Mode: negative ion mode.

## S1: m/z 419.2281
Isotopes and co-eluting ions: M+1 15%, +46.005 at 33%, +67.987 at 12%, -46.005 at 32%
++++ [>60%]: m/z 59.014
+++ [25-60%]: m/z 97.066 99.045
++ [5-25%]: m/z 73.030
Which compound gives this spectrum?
Composition C20H35O9-; not identified further. Estimated probability 0.97. Retention time: 970 s. Energy setting: 30.
Peak assignments: 59.014 C2H3O2-; 73.030 C3H5O2-; 97.066 C6H9O-; 99.045 C5H7O2-

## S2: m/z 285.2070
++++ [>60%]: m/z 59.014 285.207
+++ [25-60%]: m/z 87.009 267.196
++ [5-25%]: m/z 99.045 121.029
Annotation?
Composition C16H29O4-; not identified further. Estimated probability 0.99. Retention time: 970 s. Energy setting: 30.
Peak assignments: 59.014 C2H3O2-; 87.009 C3H3O3- (loss of C13H26O); 99.045 C5H7O2- (loss of C11H22O2); 121.029 C7H5O2- (loss of C9H24O2); 267.196 C16H27O3- (loss of H2O); 285.207 precursor

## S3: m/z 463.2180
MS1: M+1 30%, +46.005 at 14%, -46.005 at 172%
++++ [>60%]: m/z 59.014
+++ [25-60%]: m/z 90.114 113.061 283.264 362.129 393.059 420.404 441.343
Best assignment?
Composition C21H35O11-; not identified further. Another ion of the same compound would help confirm this. Estimated probability 0.95. Retention time: 970 s. Energy setting: 30.
Peak assignments: 59.014 C2H3O2-; 113.061 C6H9O2-

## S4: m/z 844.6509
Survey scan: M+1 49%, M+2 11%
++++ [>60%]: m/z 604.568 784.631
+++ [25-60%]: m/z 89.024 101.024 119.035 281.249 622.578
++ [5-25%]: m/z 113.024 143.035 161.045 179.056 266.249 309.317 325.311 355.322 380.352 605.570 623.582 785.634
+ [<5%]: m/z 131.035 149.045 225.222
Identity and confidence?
Likely formula C45H87NO9 ([M+CH3COO]-, ion C47H90NO11-). Estimated probability 0.99. Retention time: 971 s. Energy setting: 30.
Peak assignments: 89.024 C3H5O3-; 101.024 C4H5O3-; 113.024 C5H5O3-; 119.035 C4H7O4-; 143.035 C6H7O4-; 161.045 C6H9O5-; 179.056 C6H11O6-; 266.249 C17H32NO-; 281.249 C18H33O2-; 309.317 C21H41O-; 325.311 C21H41O2-; 355.322 C22H43O3-; 380.352 C24H46NO2-; 604.568 C39H74NO3-; 622.578 C39H76NO4-; 784.631 C45H86NO9- (loss of C2H4O2)

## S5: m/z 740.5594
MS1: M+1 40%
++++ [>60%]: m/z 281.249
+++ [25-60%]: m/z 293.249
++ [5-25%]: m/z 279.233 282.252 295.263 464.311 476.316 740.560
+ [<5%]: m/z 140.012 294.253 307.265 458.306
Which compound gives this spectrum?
Composition C42H79NO7P-; not identified further. Class: Glycerophospholipids. Estimated probability 0.99. Retention time: 971 s. Energy setting: 30.
Peak assignments: 279.233 C18H31O2-; 281.249 C18H33O2-; 293.249 C19H33O2-; 295.263 C19H35O2-; 740.560 precursor

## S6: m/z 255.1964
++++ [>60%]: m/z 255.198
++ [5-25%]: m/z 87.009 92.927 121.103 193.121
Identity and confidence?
Composition C15H27O3-; not identified further. Estimated probability 0.95. Retention time: 971 s. Energy setting: 30.
Peak assignments: 87.009 C3H3O3- (loss of C12H24); 121.103 C9H13- (loss of C6H14O3); 255.198 precursor

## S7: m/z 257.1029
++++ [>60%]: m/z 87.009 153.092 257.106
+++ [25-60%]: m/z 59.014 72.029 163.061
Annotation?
Composition C12H17O6-; not identified further. Estimated probability 0.90. Retention time: 971 s. Energy setting: 30.
Peak assignments: 59.014 C2H3O2- (loss of C10H14O4); 87.009 C3H3O3- (loss of C9H14O3); 153.092 C9H13O2- (loss of C3H4O4); 163.061 C6H11O5- (loss of C6H6O)

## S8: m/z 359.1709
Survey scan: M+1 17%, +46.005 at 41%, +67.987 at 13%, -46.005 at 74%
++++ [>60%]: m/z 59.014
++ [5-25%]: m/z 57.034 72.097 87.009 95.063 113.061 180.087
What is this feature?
Composition C17H27O8-; not identified further. Estimated probability 0.99. Retention time: 971 s. Energy setting: 30.
Peak assignments: 57.034 C3H5O-; 59.014 C2H3O2-; 87.009 C3H3O3-; 113.061 C6H9O2-

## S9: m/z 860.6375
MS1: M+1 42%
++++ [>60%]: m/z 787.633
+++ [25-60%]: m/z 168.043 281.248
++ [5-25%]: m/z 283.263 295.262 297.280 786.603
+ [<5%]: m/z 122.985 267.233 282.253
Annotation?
Level 3: PC 37:1 | C45H88NO8P | [M+CH3COO]-. Retention time: 971 s. Energy setting: 30.
Peak assignments: 168.043 C4H11NO4P-; 281.248 C18H33O2-; 283.263 C18H35O2-; 297.280 C19H37O2-; 786.603 C44H85NO8P- (loss of C3H6O2)

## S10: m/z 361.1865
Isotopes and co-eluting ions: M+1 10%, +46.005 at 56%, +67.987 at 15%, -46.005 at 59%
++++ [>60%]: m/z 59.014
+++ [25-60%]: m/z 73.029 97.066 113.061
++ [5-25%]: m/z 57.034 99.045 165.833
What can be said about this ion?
Composition C17H29O8-; not identified further. Estimated probability 1.00. Retention time: 972 s. Energy setting: 30.
Peak assignments: 57.034 C3H5O-; 59.014 C2H3O2-; 73.029 C3H5O2-; 97.066 C6H9O-; 99.045 C5H7O2-; 113.061 C6H9O2-

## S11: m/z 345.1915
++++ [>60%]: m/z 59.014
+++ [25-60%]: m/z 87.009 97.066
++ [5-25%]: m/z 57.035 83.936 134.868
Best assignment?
Composition C17H29O7-; not identified further. Estimated probability 0.98. Retention time: 972 s. Energy setting: 30.
Peak assignments: 57.035 C3H5O-; 59.014 C2H3O2-; 87.009 C3H3O3-; 97.066 C6H9O-

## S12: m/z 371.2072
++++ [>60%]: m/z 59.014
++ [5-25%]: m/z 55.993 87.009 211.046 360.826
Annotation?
Composition C19H31O7-; not identified further. Estimated probability 0.92. Retention time: 972 s. Energy setting: 30.
Peak assignments: 59.014 C2H3O2-; 87.009 C3H3O3-

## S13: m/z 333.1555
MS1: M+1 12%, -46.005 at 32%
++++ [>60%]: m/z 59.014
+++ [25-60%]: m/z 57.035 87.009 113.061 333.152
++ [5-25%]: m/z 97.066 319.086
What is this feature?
Composition C15H25O8-; not identified further. Estimated probability 0.98. Retention time: 972 s. Energy setting: 30.
Peak assignments: 57.035 C3H5O-; 59.014 C2H3O2-; 87.009 C3H3O3-; 97.066 C6H9O-; 113.061 C6H9O2-; 333.152 precursor

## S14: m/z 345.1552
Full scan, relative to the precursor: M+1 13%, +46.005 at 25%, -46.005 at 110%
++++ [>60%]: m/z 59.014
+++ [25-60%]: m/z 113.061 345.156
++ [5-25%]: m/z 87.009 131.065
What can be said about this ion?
Composition C16H25O8-; not identified further. Estimated probability 0.97. Retention time: 973 s. Energy setting: 30.
Peak assignments: 59.014 C2H3O2-; 87.009 C3H3O3-; 113.061 C6H9O2-; 345.156 precursor

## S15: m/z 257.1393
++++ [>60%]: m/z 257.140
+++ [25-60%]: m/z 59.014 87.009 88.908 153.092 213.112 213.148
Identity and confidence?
Composition C13H21O5-; not identified further. Estimated probability 0.98. Retention time: 973 s. Energy setting: 30.
Peak assignments: 59.014 C2H3O2- (loss of C11H18O3); 87.009 C3H3O3- (loss of C10H18O2); 153.092 C9H13O2- (loss of C4H8O3); 213.112 C11H17O4- (loss of C2H4O); 257.140 precursor

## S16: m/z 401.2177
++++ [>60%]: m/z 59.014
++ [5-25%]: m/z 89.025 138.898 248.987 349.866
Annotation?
Composition C20H33O8-; not identified further. Estimated probability 1.00. Retention time: 973 s. Energy setting: 30.
Peak assignments: 59.014 C2H3O2-; 89.025 C3H5O3-

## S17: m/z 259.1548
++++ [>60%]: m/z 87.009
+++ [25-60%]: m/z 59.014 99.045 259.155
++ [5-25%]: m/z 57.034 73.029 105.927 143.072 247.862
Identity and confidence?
Composition C13H23O5-; not identified further. Estimated probability 1.00. Retention time: 973 s. Energy setting: 30.
Peak assignments: 57.034 C3H5O-; 59.014 C2H3O2-; 73.029 C3H5O2- (loss of C10H18O3); 87.009 C3H3O3- (loss of C10H20O2); 99.045 C5H7O2- (loss of C8H16O3); 143.072 C7H11O3- (loss of C6H12O2); 259.155 precursor

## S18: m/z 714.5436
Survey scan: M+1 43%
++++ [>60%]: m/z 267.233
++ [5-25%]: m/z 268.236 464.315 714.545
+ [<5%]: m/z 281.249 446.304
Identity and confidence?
Likely formula C40H78NO7P ([M-H]-, ion C40H77NO7P-). Class: Glycerophospholipids. Estimated probability 0.99. Retention time: 974 s. Energy setting: 30.
Peak assignments: 267.233 C17H31O2-; 464.315 C23H47NO6P-; 714.545 precursor

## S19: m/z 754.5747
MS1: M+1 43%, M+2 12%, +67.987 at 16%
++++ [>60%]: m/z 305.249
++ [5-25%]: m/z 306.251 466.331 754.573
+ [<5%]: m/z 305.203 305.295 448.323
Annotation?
Likely formula C43H82NO7P ([M-H]-, ion C43H81NO7P-). Class: Glycerophospholipids. Estimated probability 0.99. Retention time: 974 s. Energy setting: 30.
Peak assignments: 305.249 C20H33O2-; 466.331 C23H49NO6P-; 754.573 precursor

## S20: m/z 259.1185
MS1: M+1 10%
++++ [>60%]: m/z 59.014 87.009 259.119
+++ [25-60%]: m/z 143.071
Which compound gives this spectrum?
Composition C12H19O6-; not identified further. Estimated probability 0.99. Retention time: 974 s. Energy setting: 30.
Peak assignments: 59.014 C2H3O2-; 87.009 C3H3O3- (loss of C9H16O3); 143.071 C7H11O3- (loss of C5H8O3); 259.119 precursor

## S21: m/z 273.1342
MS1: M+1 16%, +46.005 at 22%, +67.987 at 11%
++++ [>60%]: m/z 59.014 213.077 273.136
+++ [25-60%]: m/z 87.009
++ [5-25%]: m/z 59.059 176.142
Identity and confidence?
Composition C13H21O6-; not identified further. Estimated probability 0.91. Retention time: 974 s. Energy setting: 30.
Peak assignments: 59.014 C2H3O2-; 87.009 C3H3O3- (loss of C10H18O3); 213.077 C10H13O5- (loss of C3H8O); 273.136 precursor

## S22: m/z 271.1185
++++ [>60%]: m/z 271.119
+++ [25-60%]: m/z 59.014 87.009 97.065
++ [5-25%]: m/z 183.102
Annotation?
Composition C13H19O6-; not identified further. Estimated probability 0.97. Retention time: 974 s. Energy setting: 30.
Peak assignments: 59.014 C2H3O2-; 87.009 C3H3O3- (loss of C10H16O3); 97.065 C6H9O- (loss of C7H10O5); 183.102 C10H15O3- (loss of C3H4O3); 271.119 precursor

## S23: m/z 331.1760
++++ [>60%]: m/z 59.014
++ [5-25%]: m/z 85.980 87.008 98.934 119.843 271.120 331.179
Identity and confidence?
Composition C16H27O7-; not identified further. Estimated probability 0.98. Retention time: 974 s. Energy setting: 30.
Peak assignments: 59.014 C2H3O2-; 87.008 C3H3O3-; 331.179 precursor

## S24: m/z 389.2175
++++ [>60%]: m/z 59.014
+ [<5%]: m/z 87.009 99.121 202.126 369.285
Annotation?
Composition C19H33O8-; not identified further. Estimated probability 0.95. Retention time: 975 s. Energy setting: 30.
Peak assignments: 59.014 C2H3O2-; 87.009 C3H3O3-

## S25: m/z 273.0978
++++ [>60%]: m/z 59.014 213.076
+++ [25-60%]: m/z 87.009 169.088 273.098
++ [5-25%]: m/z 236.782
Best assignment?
Composition C12H17O7-; not identified further. Estimated probability 0.99. Retention time: 976 s. Energy setting: 30.
Peak assignments: 59.014 C2H3O2-; 87.009 C3H3O3- (loss of C9H14O4); 213.076 C10H13O5- (loss of C2H4O2); 273.098 precursor

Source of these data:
Organism: Caenorhabditis elegans
Instrument: Thermo Orbitrap ID-X Tribrid
Study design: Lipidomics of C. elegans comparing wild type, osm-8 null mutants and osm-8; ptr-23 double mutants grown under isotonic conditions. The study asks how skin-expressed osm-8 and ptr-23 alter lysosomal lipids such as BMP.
Sample: genotype: osm-8(dr170) mutant; material: whole worms (day 1 adults); method: negative mode lipidomics, C18; time: day 1 adult; medium: NGM plates with OP50, 51 mM NaCl
Project: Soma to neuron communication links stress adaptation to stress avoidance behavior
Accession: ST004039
